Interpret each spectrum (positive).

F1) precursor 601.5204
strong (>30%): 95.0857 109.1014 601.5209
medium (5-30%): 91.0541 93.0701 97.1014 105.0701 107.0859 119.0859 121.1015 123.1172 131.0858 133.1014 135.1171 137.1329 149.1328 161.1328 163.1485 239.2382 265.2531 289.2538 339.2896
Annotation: C39H69O4+; most likely C39H70O5 as [M+H-H2O]+. No structure assigned. Class: Glycerolipids. Eluted at 16.0 min.
Peaks:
601.5209 = C39H69O4+ precursor
339.2896 = C21H39O3+
289.2538 = C20H33O+
265.2531 = C18H33O+
239.2382 = C16H31O+
163.1485 = C12H19+
161.1328 = C12H17+
149.1328 = C11H17+
137.1329 = C10H17+
135.1171 = C10H15+
133.1014 = C10H13+
131.0858 = C10H11+
123.1172 = C9H15+
121.1015 = C9H13+
119.0859 = C9H11+
109.1014 = C8H13+
107.0859 = C8H11+
105.0701 = C8H9+
97.1014 = C7H13+
95.0857 = C7H11+
93.0701 = C7H9+
91.0541 = C7H7+

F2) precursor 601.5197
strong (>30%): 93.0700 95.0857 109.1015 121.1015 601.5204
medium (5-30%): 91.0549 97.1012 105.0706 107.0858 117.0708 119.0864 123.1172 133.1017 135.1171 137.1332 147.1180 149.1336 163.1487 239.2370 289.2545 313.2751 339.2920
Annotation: C39H69O4+; most likely C39H70O5 as [M+H-H2O]+. No structure assigned. Class: Glycerolipids. Eluted at 16.2 min.
Peaks:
601.5204 = C39H69O4+ precursor
313.2751 = C19H37O3+
239.2370 = C16H31O+
163.1487 = C12H19+
149.1336 = C11H17+
147.1180 = C11H15+
137.1332 = C10H17+
135.1171 = C10H15+
133.1017 = C10H13+
123.1172 = C9H15+
121.1015 = C9H13+
119.0864 = C9H11+
117.0708 = C9H9+
109.1015 = C8H13+
107.0858 = C8H11+
105.0706 = C8H9+
97.1012 = C7H13+
95.0857 = C7H11+
93.0700 = C7H9+
91.0549 = C7H7+

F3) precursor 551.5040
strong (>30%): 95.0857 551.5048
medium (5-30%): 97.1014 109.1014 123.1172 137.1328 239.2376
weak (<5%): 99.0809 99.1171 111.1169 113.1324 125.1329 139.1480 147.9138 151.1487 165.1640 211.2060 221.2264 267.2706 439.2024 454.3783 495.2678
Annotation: The ion is C35H67O4+. Class: Glycerolipids. Eluted at 16.7 min.
Peaks:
551.5048 = C35H67O4+ precursor
239.2376 = C16H31O+
221.2264 = C16H29+
165.1640 = C12H21+
151.1487 = C11H19+
137.1328 = C10H17+
125.1329 = C9H17+
123.1172 = C9H15+
111.1169 = C8H15+
109.1014 = C8H13+
99.1171 = C7H15+
97.1014 = C7H13+
95.0857 = C7H11+

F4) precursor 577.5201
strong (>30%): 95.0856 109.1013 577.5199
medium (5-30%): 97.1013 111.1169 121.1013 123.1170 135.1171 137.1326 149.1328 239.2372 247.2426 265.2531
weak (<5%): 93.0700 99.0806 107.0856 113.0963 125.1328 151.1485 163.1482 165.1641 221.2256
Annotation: The ion is C37H69O4+. Class: Glycerolipids. Eluted at 16.8 min.
Peaks:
577.5199 = C37H69O4+ precursor
265.2531 = C18H33O+
247.2426 = C18H31+
239.2372 = C16H31O+
165.1641 = C12H21+
163.1482 = C12H19+
151.1485 = C11H19+
149.1328 = C11H17+
137.1326 = C10H17+
135.1171 = C10H15+
125.1328 = C9H17+
123.1170 = C9H15+
121.1013 = C9H13+
113.0963 = C7H13O+
111.1169 = C8H15+
109.1013 = C8H13+
107.0856 = C8H11+
99.0806 = C6H11O+
97.1013 = C7H13+
95.0856 = C7H11+
93.0700 = C7H9+

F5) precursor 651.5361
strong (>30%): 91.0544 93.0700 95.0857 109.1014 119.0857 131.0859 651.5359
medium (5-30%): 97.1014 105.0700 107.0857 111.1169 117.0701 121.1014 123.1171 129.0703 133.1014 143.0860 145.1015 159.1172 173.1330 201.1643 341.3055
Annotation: The ion is C43H71O4+. Class: Glycerolipids. Eluted at 16.9 min.
Peaks:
651.5359 = C43H71O4+ precursor
341.3055 = C21H41O3+
201.1643 = C15H21+
173.1330 = C13H17+
159.1172 = C12H15+
145.1015 = C11H13+
143.0860 = C11H11+
133.1014 = C10H13+
131.0859 = C10H11+
129.0703 = C10H9+
123.1171 = C9H15+
121.1014 = C9H13+
119.0857 = C9H11+
117.0701 = C9H9+
111.1169 = C8H15+
109.1014 = C8H13+
107.0857 = C8H11+
105.0700 = C8H9+
97.1014 = C7H13+
95.0857 = C7H11+
93.0700 = C7H9+
91.0544 = C7H7+

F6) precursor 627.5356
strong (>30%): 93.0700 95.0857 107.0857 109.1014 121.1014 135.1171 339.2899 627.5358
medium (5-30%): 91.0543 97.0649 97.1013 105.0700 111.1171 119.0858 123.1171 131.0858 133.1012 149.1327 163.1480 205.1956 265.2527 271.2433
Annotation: C41H71O4+; most likely C41H72O5 as [M+H-H2O]+. No structure assigned. Class: Glycerolipids. Eluted at 16.9 min.
Peaks:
627.5358 = C41H71O4+ precursor
339.2899 = C21H39O3+
271.2433 = C20H31+
265.2527 = C18H33O+
205.1956 = C15H25+
163.1480 = C12H19+
149.1327 = C11H17+
135.1171 = C10H15+
133.1012 = C10H13+
131.0858 = C10H11+
123.1171 = C9H15+
121.1014 = C9H13+
119.0858 = C9H11+
111.1171 = C8H15+
109.1014 = C8H13+
107.0857 = C8H11+
105.0700 = C8H9+
97.1013 = C7H13+
97.0649 = C6H9O+
95.0857 = C7H11+
93.0700 = C7H9+
91.0543 = C7H7+

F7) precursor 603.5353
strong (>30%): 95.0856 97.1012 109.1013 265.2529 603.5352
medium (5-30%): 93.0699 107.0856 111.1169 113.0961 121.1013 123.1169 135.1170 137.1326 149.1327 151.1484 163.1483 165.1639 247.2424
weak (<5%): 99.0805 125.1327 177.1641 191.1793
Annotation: C39H71O4+; most likely C39H72O5 as [M+H-H2O]+. No structure assigned. Class: Glycerolipids. Eluted at 17.0 min.
Peaks:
603.5352 = C39H71O4+ precursor
265.2529 = C18H33O+
247.2424 = C18H31+
191.1793 = C14H23+
177.1641 = C13H21+
165.1639 = C12H21+
163.1483 = C12H19+
151.1484 = C11H19+
149.1327 = C11H17+
137.1326 = C10H17+
135.1170 = C10H15+
125.1327 = C9H17+
123.1169 = C9H15+
121.1013 = C9H13+
113.0961 = C7H13O+
111.1169 = C8H15+
109.1013 = C8H13+
107.0856 = C8H11+
99.0805 = C6H11O+
97.1012 = C7H13+
95.0856 = C7H11+
93.0699 = C7H9+

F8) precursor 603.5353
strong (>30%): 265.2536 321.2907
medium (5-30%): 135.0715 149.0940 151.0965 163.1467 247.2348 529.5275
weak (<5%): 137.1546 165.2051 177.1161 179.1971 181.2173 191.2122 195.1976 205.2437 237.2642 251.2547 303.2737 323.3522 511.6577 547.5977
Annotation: The ion is C39H71O4+. Eluted at 17.0 min.
Peaks:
265.2536 = C18H33O+
151.0965 = C6H15O4+

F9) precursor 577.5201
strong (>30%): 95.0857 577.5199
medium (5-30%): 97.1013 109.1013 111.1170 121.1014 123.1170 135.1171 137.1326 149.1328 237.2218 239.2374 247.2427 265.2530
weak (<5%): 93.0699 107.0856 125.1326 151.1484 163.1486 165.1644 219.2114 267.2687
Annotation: The ion is C37H69O4+. Class: Glycerolipids. Eluted at 17.1 min.
Peaks:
577.5199 = C37H69O4+ precursor
267.2687 = C18H35O+
265.2530 = C18H33O+
247.2427 = C18H31+
239.2374 = C16H31O+
237.2218 = C16H29O+
219.2114 = C16H27+
165.1644 = C12H21+
163.1486 = C12H19+
151.1484 = C11H19+
149.1328 = C11H17+
137.1326 = C10H17+
135.1171 = C10H15+
125.1326 = C9H17+
123.1170 = C9H15+
121.1014 = C9H13+
111.1170 = C8H15+
109.1013 = C8H13+
107.0856 = C8H11+
97.1013 = C7H13+
95.0857 = C7H11+
93.0699 = C7H9+

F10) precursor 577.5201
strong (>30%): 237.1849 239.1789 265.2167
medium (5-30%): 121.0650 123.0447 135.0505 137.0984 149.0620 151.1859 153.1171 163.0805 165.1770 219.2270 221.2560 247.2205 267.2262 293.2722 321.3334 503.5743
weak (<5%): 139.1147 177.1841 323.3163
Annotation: The ion is C37H69O4+. Eluted at 17.1 min.
Peaks:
265.2167 = C17H29O2+
239.1789 = C18H23+
237.1849 = C15H25O2+
123.0447 = C7H7O2+
121.0650 = C8H9O+

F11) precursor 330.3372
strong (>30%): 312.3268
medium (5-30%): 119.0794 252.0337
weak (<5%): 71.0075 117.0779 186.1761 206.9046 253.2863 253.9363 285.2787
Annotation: The ion is C20H44NO2+. Eluted at 17.1 min.
Peaks:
312.3268 = C20H42NO+ (loss of H2O)

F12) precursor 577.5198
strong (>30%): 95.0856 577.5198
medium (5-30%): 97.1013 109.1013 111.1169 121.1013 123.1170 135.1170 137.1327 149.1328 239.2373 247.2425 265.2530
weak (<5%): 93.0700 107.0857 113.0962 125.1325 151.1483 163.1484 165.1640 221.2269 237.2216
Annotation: The ion is C37H69O4+. Class: Glycerolipids. Eluted at 17.3 min.
Peaks:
577.5198 = C37H69O4+ precursor
265.2530 = C18H33O+
247.2425 = C18H31+
239.2373 = C16H31O+
237.2216 = C16H29O+
221.2269 = C16H29+
165.1640 = C12H21+
163.1484 = C12H19+
151.1483 = C11H19+
149.1328 = C11H17+
137.1327 = C10H17+
135.1170 = C10H15+
125.1325 = C9H17+
123.1170 = C9H15+
121.1013 = C9H13+
113.0962 = C7H13O+
111.1169 = C8H15+
109.1013 = C8H13+
107.0857 = C8H11+
97.1013 = C7H13+
95.0856 = C7H11+
93.0700 = C7H9+

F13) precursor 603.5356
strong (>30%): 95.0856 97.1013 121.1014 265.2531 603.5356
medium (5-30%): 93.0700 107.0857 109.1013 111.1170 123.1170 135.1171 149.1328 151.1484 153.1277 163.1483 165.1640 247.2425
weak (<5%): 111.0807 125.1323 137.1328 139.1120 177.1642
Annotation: C39H71O4+; most likely C39H72O5 as [M+H-H2O]+. No structure assigned. Class: Glycerolipids. Eluted at 17.3 min.
Peaks:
603.5356 = C39H71O4+ precursor
265.2531 = C18H33O+
247.2425 = C18H31+
177.1642 = C13H21+
165.1640 = C12H21+
163.1483 = C12H19+
153.1277 = C10H17O+
151.1484 = C11H19+
149.1328 = C11H17+
139.1120 = C9H15O+
137.1328 = C10H17+
135.1171 = C10H15+
125.1323 = C9H17+
123.1170 = C9H15+
121.1014 = C9H13+
111.1170 = C8H15+
111.0807 = C7H11O+
109.1013 = C8H13+
107.0857 = C8H11+
97.1013 = C7H13+
95.0856 = C7H11+
93.0700 = C7H9+

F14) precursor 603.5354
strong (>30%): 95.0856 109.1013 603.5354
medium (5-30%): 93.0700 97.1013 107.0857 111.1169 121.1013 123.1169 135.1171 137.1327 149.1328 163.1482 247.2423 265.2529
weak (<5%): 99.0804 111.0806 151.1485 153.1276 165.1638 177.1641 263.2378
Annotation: C39H71O4+; most likely C39H72O5 as [M+H-H2O]+. No structure assigned. Class: Glycerolipids. Eluted at 17.5 min.
Peaks:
603.5354 = C39H71O4+ precursor
265.2529 = C18H33O+
263.2378 = C18H31O+
247.2423 = C18H31+
177.1641 = C13H21+
165.1638 = C12H21+
163.1482 = C12H19+
153.1276 = C10H17O+
151.1485 = C11H19+
149.1328 = C11H17+
137.1327 = C10H17+
135.1171 = C10H15+
123.1169 = C9H15+
121.1013 = C9H13+
111.1169 = C8H15+
111.0806 = C7H11O+
109.1013 = C8H13+
107.0857 = C8H11+
99.0804 = C6H11O+
97.1013 = C7H13+
95.0856 = C7H11+
93.0700 = C7H9+

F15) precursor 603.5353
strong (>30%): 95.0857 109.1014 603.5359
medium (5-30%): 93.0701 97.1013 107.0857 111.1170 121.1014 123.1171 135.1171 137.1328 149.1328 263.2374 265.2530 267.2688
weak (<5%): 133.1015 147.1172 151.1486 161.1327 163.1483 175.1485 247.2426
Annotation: The ion is C39H71O4+. Class: Glycerolipids. Eluted at 17.6 min.
Peaks:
603.5359 = C39H71O4+ precursor
267.2688 = C18H35O+
265.2530 = C18H33O+
263.2374 = C18H31O+
247.2426 = C18H31+
175.1485 = C13H19+
163.1483 = C12H19+
161.1327 = C12H17+
151.1486 = C11H19+
149.1328 = C11H17+
147.1172 = C11H15+
137.1328 = C10H17+
135.1171 = C10H15+
133.1015 = C10H13+
123.1171 = C9H15+
121.1014 = C9H13+
111.1170 = C8H15+
109.1014 = C8H13+
107.0857 = C8H11+
97.1013 = C7H13+
95.0857 = C7H11+
93.0701 = C7H9+

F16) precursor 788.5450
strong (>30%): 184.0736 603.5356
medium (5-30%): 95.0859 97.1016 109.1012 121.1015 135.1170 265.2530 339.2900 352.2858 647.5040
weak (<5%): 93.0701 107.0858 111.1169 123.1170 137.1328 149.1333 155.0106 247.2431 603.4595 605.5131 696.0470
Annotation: phosphatidylserine; PS 36:2; C42H78NO10P; [M+H]+. Eluted at 17.7 min.
Peaks:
603.5356 = C39H71O4+
352.2858 = C21H38NO3+
339.2900 = C21H39O3+
265.2530 = C18H33O+
135.1170 = C10H15+
123.1170 = C9H15+
121.1015 = C9H13+
109.1012 = C8H13+
97.1016 = C7H13+
95.0859 = C7H11+

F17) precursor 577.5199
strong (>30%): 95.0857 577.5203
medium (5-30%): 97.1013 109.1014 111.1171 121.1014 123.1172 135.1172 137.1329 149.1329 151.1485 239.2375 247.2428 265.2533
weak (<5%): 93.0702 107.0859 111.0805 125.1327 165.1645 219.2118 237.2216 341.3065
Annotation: The ion is C37H69O4+. Class: Glycerolipids. Eluted at 17.7 min.
Peaks:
577.5203 = C37H69O4+ precursor
341.3065 = C21H41O3+
265.2533 = C18H33O+
247.2428 = C18H31+
239.2375 = C16H31O+
237.2216 = C16H29O+
219.2118 = C16H27+
165.1645 = C12H21+
151.1485 = C11H19+
149.1329 = C11H17+
137.1329 = C10H17+
135.1172 = C10H15+
125.1327 = C9H17+
123.1172 = C9H15+
121.1014 = C9H13+
111.1171 = C8H15+
111.0805 = C7H11O+
109.1014 = C8H13+
107.0859 = C8H11+
97.1013 = C7H13+
95.0857 = C7H11+
93.0702 = C7H9+

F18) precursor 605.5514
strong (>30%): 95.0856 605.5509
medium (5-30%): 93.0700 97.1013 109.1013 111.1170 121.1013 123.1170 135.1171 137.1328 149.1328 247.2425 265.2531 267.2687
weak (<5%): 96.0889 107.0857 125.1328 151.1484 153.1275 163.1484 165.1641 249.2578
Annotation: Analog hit: DG 34:1 | [M+H-H2O]+ | delta +28.0313 | +C2H4. 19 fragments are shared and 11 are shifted. That gives C39H73O4+. The formula is firmer than the structure. Eluted at 17.7 min.
Peaks:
605.5509 = C39H73O4+ precursor
267.2687 = C18H35O+
265.2531 = C18H33O+
247.2425 = C18H31+
165.1641 = C12H21+
163.1484 = C12H19+
151.1484 = C11H19+
149.1328 = C11H17+
137.1328 = C10H17+
135.1171 = C10H15+
125.1328 = C9H17+
123.1170 = C9H15+
121.1013 = C9H13+
111.1170 = C8H15+
109.1013 = C8H13+
107.0857 = C8H11+
97.1013 = C7H13+
95.0856 = C7H11+
93.0700 = C7H9+

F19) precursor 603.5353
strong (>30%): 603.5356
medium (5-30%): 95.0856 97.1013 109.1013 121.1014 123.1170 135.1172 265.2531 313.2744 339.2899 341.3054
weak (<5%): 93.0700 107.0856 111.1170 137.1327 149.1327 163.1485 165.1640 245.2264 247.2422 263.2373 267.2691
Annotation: The ion is C39H71O4+. Class: Glycerolipids. Eluted at 17.8 min.
Peaks:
603.5356 = C39H71O4+ precursor
341.3054 = C21H41O3+
339.2899 = C21H39O3+
313.2744 = C19H37O3+
267.2691 = C18H35O+
265.2531 = C18H33O+
263.2373 = C18H31O+
247.2422 = C18H31+
245.2264 = C18H29+
165.1640 = C12H21+
163.1485 = C12H19+
149.1327 = C11H17+
137.1327 = C10H17+
135.1172 = C10H15+
123.1170 = C9H15+
121.1014 = C9H13+
111.1170 = C8H15+
109.1013 = C8H13+
107.0856 = C8H11+
97.1013 = C7H13+
95.0856 = C7H11+
93.0700 = C7H9+

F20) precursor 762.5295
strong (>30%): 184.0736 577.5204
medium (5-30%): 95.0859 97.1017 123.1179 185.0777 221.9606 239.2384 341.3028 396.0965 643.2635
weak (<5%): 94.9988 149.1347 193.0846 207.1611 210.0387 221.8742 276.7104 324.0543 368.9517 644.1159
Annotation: Level 3: PS 34:1 | C40H76NO10P | [M+H]+. Eluted at 17.9 min.
Peaks:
577.5204 = C37H69O4+
123.1179 = C9H15+
97.1017 = C7H13+
95.0859 = C7H11+

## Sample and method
Sample origin: Homo sapiens
Instrument: LTQ Orbitrap Velos
Material: cells
Treatment: viral protein orf7b plasmid
Time: 48 h
Strain: HEK293T
Data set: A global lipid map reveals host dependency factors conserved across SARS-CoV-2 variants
